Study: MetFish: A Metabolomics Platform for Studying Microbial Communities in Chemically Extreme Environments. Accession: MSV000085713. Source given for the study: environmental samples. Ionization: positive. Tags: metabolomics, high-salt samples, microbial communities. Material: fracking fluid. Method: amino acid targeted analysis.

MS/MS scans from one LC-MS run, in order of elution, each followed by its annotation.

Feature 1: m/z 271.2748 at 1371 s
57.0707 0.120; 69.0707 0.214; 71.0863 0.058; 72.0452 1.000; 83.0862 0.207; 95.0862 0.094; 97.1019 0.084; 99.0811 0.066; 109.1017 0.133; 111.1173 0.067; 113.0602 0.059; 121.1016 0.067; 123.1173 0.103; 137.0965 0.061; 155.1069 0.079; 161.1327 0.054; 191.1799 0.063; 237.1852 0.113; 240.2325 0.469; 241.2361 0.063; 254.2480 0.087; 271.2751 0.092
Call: C16H35N2O+; most likely C16H34N2O as [M+H]+. No structure assigned.
Peaks:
271.2751: precursor
240.2325: C15H30NO+ (loss of CH5N)
137.0965: C9H13O+
123.1173: C9H15+
121.1016: C9H13+
111.1173: C8H15+
109.1017: C8H13+
99.0811: C6H11O+
97.1019: C7H13+
95.0862: C7H11+
83.0862: C6H11+
72.0452: C3H6NO+
71.0863: C5H11+
69.0707: C5H9+
57.0707: C4H9+

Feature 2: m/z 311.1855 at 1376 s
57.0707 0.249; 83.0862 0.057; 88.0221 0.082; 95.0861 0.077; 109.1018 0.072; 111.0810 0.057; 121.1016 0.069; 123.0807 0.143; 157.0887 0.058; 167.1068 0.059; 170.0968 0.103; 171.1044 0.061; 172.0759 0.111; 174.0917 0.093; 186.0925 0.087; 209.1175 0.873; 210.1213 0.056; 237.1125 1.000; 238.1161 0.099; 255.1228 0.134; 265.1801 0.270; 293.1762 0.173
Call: Best ion formula, uncertain: C17H27O5+.
Peaks:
293.1762: C17H25O4+ (loss of H2O)
265.1801: C16H25O3+ (loss of CH2O2)
237.1125: C13H17O4+ (loss of C4H10O)
209.1175: C12H17O3+
167.1068: C10H15O2+
123.0807: C8H11O+
121.1016: C9H13+
111.0810: C7H11O+
109.1018: C8H13+
95.0861: C7H11+
83.0862: C6H11+
57.0707: C4H9+

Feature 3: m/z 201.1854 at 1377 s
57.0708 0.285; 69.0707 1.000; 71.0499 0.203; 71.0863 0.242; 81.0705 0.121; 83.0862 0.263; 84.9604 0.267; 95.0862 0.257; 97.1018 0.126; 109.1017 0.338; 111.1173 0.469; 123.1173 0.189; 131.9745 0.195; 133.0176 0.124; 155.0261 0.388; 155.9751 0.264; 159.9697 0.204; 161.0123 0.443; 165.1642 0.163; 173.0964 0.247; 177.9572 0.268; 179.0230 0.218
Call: The ion is C12H25O2+.
Peaks:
165.1642: C12H21+ (loss of 2 H2O)
123.1173: C9H15+ (loss of C3H10O2)
111.1173: C8H15+ (loss of C4H10O2)
109.1017: C8H13+ (loss of C4H12O2)
97.1018: C7H13+
95.0862: C7H11+
83.0862: C6H11+
81.0705: C6H9+
71.0863: C5H11+
71.0499: C4H7O+
69.0707: C5H9+
57.0708: C4H9+
Chance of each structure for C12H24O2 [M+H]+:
0.13 dodec-3-ene-1,12-diol, OCCC=CCCCCCCCCO
0.10 dodec-2-ene-1,12-diol, OCC=CCCCCCCCCCO
0.04 3,4-dibutyloxolan-2-ol, CCCCC1COC(O)C1CCCC
0.73 something else

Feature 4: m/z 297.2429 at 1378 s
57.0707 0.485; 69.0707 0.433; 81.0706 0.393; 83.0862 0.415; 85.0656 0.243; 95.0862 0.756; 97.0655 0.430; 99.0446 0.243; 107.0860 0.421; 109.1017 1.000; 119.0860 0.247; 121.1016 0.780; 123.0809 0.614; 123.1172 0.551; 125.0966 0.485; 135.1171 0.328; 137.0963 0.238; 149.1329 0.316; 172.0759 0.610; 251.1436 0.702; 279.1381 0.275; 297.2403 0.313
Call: C18H33O3+; most likely C18H32O3 as [M+H]+. No structure assigned.
Peaks:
149.1329: C11H17+
137.0963: C9H13O+
135.1171: C10H15+
125.0966: C8H13O+
123.1172: C9H15+
123.0809: C8H11O+
121.1016: C9H13+
119.0860: C9H11+
109.1017: C8H13+
107.0860: C8H11+
99.0446: C5H7O2+
97.0655: C6H9O+
95.0862: C7H11+
85.0656: C5H9O+
83.0862: C6H11+
81.0706: C6H9+
69.0707: C5H9+
57.0707: C4H9+

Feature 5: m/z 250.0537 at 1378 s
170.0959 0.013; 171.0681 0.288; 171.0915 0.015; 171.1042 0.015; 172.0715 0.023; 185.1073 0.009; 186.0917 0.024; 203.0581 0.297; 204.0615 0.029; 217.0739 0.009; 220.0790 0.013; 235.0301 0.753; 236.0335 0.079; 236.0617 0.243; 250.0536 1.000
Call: The ion is C12H12NO3S+.
Peaks:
250.0536: precursor
235.0301: C11H9NO3S+•
203.0581: C11H9NO3+•
171.0681: C11H9NO+•

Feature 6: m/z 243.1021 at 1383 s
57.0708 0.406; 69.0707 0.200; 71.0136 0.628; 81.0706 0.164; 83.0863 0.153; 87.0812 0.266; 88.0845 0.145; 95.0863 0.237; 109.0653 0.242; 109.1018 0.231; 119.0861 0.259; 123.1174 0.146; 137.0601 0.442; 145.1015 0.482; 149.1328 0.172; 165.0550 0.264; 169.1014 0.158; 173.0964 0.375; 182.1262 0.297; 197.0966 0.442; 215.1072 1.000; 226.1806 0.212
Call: The ion is C15H15O3+.
Peaks:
215.1072: C14H15O2+ (loss of CO)
197.0966: C14H13O+ (loss of CH2O2)
173.0964: C12H13O+ (loss of C3H2O2)
169.1014: C13H13+ (loss of C2H2O3)
165.0550: C9H9O3+ (loss of C6H6)
145.1015: C11H13+ (loss of C4H2O3)
137.0601: C8H9O2+
119.0861: C9H11+
109.0653: C7H9O+
95.0863: C7H11+
81.0706: C6H9+
71.0136: C3H3O2+
69.0707: C5H9+
57.0708: C4H9+

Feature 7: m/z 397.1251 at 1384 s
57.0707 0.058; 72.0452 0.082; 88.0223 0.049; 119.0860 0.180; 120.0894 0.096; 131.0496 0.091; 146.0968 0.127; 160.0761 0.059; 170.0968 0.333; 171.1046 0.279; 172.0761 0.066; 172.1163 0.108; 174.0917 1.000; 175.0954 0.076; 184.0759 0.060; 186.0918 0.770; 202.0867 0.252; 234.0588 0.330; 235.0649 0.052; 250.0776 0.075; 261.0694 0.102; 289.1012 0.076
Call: C18H25N2O4S2+; most likely C18H24N2O4S2 as [M+H]+. No structure assigned.
Peaks:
289.1012: C15H17N2O2S+
234.0588: C12H12NO2S+
202.0867: C12H12NO2+
186.0918: C12H12NO+
184.0759: C12H10NO+
172.1163: C9H18NS+
172.0761: C11H10NO+
160.0761: C10H10NO+
146.0968: C10H12N+
131.0496: C9H7O+
119.0860: C9H11+
88.0223: C3H6NS+
72.0452: C3H6NO+
57.0707: C4H9+
Chance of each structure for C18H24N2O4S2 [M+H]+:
0.17 COC(=O)C(CCSC)NS(=O)(=O)c1cccc2c(N(C)C)cccc12 (in silico)
0.83 something else

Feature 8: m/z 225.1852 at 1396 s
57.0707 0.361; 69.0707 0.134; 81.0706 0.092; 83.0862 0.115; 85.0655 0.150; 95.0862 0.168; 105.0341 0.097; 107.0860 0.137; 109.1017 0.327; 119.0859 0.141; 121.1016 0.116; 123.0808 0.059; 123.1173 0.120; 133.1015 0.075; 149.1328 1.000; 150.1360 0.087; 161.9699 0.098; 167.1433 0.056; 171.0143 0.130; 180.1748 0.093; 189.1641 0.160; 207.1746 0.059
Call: The ion is C14H25O2+.
Peaks:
207.1746: C14H23O+ (loss of H2O)
189.1641: C14H21+ (loss of 2 H2O)
167.1433: C11H19O+ (loss of C3H6O)
149.1328: C11H17+ (loss of C3H8O2)
123.1173: C9H15+
123.0808: C8H11O+
121.1016: C9H13+
119.0859: C9H11+
109.1017: C8H13+
107.0860: C8H11+
95.0862: C7H11+
85.0655: C5H9O+
83.0862: C6H11+
81.0706: C6H9+
69.0707: C5H9+
57.0707: C4H9+

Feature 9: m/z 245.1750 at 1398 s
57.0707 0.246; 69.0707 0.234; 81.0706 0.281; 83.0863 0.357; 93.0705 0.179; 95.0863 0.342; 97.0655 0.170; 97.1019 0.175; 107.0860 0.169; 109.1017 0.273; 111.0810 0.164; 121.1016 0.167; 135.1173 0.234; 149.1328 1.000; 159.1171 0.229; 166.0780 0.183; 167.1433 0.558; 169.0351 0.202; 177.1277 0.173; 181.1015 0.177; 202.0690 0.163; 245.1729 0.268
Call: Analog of Dodecanedioic acid (O=C(O)CCCCCCCCCCC(=O)O); mass difference +14.0157, +CH2. Ion C13H25O4+, neutral C13H24O4. The link is tentative.
Peaks:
177.1277: C12H17O+ (loss of CH8O3)
167.1433: C11H19O+ (loss of C2H6O3)
159.1171: C12H15+ (loss of CH10O4)
149.1328: C11H17+ (loss of C2H8O4)
135.1173: C10H15+
121.1016: C9H13+
111.0810: C7H11O+
109.1017: C8H13+
107.0860: C8H11+
97.1019: C7H13+
97.0655: C6H9O+
95.0863: C7H11+
93.0705: C7H9+
83.0863: C6H11+
81.0706: C6H9+
69.0707: C5H9+
57.0707: C4H9+

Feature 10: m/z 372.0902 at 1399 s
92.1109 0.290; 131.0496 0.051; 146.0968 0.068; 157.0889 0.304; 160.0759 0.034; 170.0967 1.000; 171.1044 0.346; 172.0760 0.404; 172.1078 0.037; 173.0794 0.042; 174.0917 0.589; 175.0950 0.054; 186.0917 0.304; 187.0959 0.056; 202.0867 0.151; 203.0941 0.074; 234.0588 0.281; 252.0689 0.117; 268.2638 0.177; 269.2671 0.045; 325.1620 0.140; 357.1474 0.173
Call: C19H18NO5S+; most likely C19H17NO5S as [M+H]+. No structure assigned.
Peaks:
234.0588: C12H12NO2S+
202.0867: C12H12NO2+
186.0917: C12H12NO+
172.0760: C11H10NO+
157.0889: C11H11N+•
146.0968: C10H12N+
131.0496: C9H7O+

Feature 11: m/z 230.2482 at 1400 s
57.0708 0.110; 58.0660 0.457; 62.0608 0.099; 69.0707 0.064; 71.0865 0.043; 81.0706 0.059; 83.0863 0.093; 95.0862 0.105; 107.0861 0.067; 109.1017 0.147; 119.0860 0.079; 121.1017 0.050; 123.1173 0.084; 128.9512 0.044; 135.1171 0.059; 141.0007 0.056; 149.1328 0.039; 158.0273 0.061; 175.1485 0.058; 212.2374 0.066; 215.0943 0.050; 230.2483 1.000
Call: C14H32NO+; most likely C14H31NO as [M+H]+. No structure assigned.
Peaks:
230.2483: precursor
123.1173: C9H15+
109.1017: C8H13+
95.0862: C7H11+
83.0863: C6H11+
81.0706: C6H9+
71.0865: C5H11+
69.0707: C5H9+
62.0608: C2H8NO+
58.0660: C3H8N+
57.0708: C4H9+

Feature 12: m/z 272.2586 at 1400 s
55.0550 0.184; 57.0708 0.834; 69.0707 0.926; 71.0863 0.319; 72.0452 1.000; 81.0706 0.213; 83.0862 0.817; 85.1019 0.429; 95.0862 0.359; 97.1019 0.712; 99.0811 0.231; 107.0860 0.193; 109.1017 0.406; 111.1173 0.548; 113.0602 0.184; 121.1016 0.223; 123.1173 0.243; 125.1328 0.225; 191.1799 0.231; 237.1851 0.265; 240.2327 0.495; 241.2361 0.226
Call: The ion is C16H34NO2+.
Peaks:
240.2327: C15H30NO+ (loss of CH4O)
191.1799: C14H23+ (loss of C2H11NO2)
125.1328: C9H17+
123.1173: C9H15+
121.1016: C9H13+
113.0602: C6H9O2+
111.1173: C8H15+
109.1017: C8H13+
107.0860: C8H11+
99.0811: C6H11O+
97.1019: C7H13+
95.0862: C7H11+
85.1019: C6H13+
83.0862: C6H11+
81.0706: C6H9+
71.0863: C5H11+
69.0707: C5H9+
57.0708: C4H9+
55.0550: C4H7+

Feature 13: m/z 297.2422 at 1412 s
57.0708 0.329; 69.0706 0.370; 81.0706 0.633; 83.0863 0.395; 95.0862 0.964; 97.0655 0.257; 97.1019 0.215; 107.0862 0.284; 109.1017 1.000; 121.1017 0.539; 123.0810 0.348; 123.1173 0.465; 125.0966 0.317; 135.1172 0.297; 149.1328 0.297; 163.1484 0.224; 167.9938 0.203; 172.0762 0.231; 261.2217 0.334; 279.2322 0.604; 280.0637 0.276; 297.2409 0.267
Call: Best ion formula, uncertain: C18H33O3+. This ion alone may not settle the call.
Peaks:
297.2409: precursor
279.2322: C18H31O2+ (loss of H2O)
261.2217: C18H29O+ (loss of 2 H2O)
163.1484: C12H19+
149.1328: C11H17+
135.1172: C10H15+
125.0966: C8H13O+
123.1173: C9H15+
123.0810: C8H11O+
121.1017: C9H13+
109.1017: C8H13+
107.0862: C8H11+
97.1019: C7H13+
97.0655: C6H9O+
95.0862: C7H11+
83.0863: C6H11+
81.0706: C6H9+
69.0706: C5H9+
57.0708: C4H9+

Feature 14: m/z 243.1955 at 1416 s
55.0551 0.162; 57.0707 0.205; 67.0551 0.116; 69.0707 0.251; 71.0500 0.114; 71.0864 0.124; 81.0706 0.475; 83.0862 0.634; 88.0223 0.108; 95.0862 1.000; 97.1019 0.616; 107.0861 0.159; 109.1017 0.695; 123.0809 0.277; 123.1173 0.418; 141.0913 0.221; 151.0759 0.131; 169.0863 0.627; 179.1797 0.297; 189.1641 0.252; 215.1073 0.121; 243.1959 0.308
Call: C14H27O3+; most likely C14H26O3 as [M+H]+. No structure assigned.
Peaks:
243.1959: precursor
189.1641: C14H21+ (loss of 3 H2O)
179.1797: C13H23+ (loss of CH2O2 + H2O)
141.0913: C8H13O2+
123.1173: C9H15+
123.0809: C8H11O+
109.1017: C8H13+
107.0861: C8H11+
97.1019: C7H13+
95.0862: C7H11+
83.0862: C6H11+
81.0706: C6H9+
71.0864: C5H11+
71.0500: C4H7O+
69.0707: C5H9+
67.0551: C5H7+
57.0707: C4H9+
55.0551: C4H7+

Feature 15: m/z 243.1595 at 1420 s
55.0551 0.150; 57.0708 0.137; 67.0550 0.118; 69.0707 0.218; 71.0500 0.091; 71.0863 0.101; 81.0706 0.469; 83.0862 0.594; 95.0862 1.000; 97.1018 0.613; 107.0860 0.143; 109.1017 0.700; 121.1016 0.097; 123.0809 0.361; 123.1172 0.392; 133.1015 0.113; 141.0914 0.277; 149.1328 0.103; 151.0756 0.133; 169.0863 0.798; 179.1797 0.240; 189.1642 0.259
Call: The ion is C13H23O4+.
Peaks:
169.0863: C9H13O3+ (loss of C4H10O)
149.1328: C11H17+ (loss of C2H6O4)
141.0914: C8H13O2+
133.1015: C10H13+
123.1172: C9H15+
123.0809: C8H11O+
121.1016: C9H13+
109.1017: C8H13+
107.0860: C8H11+
97.1018: C7H13+
95.0862: C7H11+
83.0862: C6H11+
81.0706: C6H9+
71.0863: C5H11+
71.0500: C4H7O+
69.0707: C5H9+
67.0550: C5H7+
57.0708: C4H9+
55.0551: C4H7+

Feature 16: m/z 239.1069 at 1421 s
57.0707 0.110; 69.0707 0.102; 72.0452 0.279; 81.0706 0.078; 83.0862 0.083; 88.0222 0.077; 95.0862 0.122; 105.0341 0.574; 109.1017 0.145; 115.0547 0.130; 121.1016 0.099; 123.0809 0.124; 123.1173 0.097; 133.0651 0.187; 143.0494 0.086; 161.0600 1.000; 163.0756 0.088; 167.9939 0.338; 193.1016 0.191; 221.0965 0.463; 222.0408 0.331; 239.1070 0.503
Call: The ion is C16H15O2+.
Peaks:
239.1070: precursor
221.0965: C16H13O+ (loss of H2O)
193.1016: C15H13+ (loss of CH2O2)
163.0756: C10H11O2+ (loss of C6H4)
161.0600: C10H9O2+ (loss of C6H6)
143.0494: C10H7O+ (loss of C6H8O)
133.0651: C9H9O+
123.0809: C8H11O+
115.0547: C9H7+
105.0341: C7H5O+
81.0706: C6H9+
69.0707: C5H9+
57.0707: C4H9+

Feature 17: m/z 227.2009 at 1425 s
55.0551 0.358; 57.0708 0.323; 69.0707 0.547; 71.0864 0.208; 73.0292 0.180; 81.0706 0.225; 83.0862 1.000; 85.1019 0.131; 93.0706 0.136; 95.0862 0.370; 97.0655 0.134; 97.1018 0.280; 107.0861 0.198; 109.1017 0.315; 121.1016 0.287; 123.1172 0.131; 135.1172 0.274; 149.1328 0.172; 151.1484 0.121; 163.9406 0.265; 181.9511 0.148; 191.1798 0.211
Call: The ion is C14H27O2+.
Peaks:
191.1798: C14H23+ (loss of 2 H2O)
151.1484: C11H19+ (loss of C3H8O2)
149.1328: C11H17+ (loss of C3H10O2)
123.1172: C9H15+
121.1016: C9H13+
109.1017: C8H13+
107.0861: C8H11+
97.1018: C7H13+
97.0655: C6H9O+
95.0862: C7H11+
93.0706: C7H9+
85.1019: C6H13+
83.0862: C6H11+
81.0706: C6H9+
73.0292: C3H5O2+
71.0864: C5H11+
69.0707: C5H9+
57.0708: C4H9+
55.0551: C4H7+

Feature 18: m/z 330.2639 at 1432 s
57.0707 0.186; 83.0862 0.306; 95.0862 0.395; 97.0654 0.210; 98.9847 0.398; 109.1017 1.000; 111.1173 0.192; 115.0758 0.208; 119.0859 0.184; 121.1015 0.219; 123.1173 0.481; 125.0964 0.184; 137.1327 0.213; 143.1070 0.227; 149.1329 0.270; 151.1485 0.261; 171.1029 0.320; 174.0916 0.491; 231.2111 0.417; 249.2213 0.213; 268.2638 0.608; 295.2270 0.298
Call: The ion is C18H36NO4+.
Peaks:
295.2270: C18H31O3+ (loss of H2O + NH3)
268.2638: C17H34NO+ (loss of CH2O3)
231.2111: C17H27+ (loss of CH9NO4)
151.1485: C11H19+
149.1329: C11H17+
143.1070: C8H15O2+
137.1327: C10H17+
125.0964: C8H13O+
123.1173: C9H15+
121.1015: C9H13+
119.0859: C9H11+
115.0758: C6H11O2+
111.1173: C8H15+
109.1017: C8H13+
97.0654: C6H9O+
95.0862: C7H11+
83.0862: C6H11+
57.0707: C4H9+

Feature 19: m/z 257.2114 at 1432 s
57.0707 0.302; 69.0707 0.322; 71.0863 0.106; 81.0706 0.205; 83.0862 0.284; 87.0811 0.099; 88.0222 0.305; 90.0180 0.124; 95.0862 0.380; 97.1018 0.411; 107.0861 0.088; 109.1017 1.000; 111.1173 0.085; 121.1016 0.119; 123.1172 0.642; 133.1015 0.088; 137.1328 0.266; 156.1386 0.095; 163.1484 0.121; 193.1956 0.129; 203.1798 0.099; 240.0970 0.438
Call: C15H29O3+; most likely C15H28O3 as [M+H]+. No structure assigned.
Peaks:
203.1798: C15H23+ (loss of 3 H2O)
193.1956: C14H25+ (loss of CH2O2 + H2O)
163.1484: C12H19+ (loss of C3H10O3)
137.1328: C10H17+
133.1015: C10H13+
123.1172: C9H15+
121.1016: C9H13+
111.1173: C8H15+
109.1017: C8H13+
107.0861: C8H11+
97.1018: C7H13+
95.0862: C7H11+
87.0811: C5H11O+
83.0862: C6H11+
81.0706: C6H9+
71.0863: C5H11+
69.0707: C5H9+
57.0707: C4H9+

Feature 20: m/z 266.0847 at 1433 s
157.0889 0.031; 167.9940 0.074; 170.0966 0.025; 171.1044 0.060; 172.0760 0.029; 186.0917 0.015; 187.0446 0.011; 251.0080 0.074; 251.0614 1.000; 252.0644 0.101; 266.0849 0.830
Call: C13H16NO3S+; most likely C13H15NO3S as [M+H]+. No structure assigned. Likely class: Naphthalenes.
Peaks:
266.0849: precursor
251.0614: C12H13NO3S+•
Chance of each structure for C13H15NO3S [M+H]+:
0.11 methyl 5-(dimethylamino)naphthalene-1-sulfonate, COS(=O)(=O)c1cccc2c(N(C)C)cccc12
0.89 something else
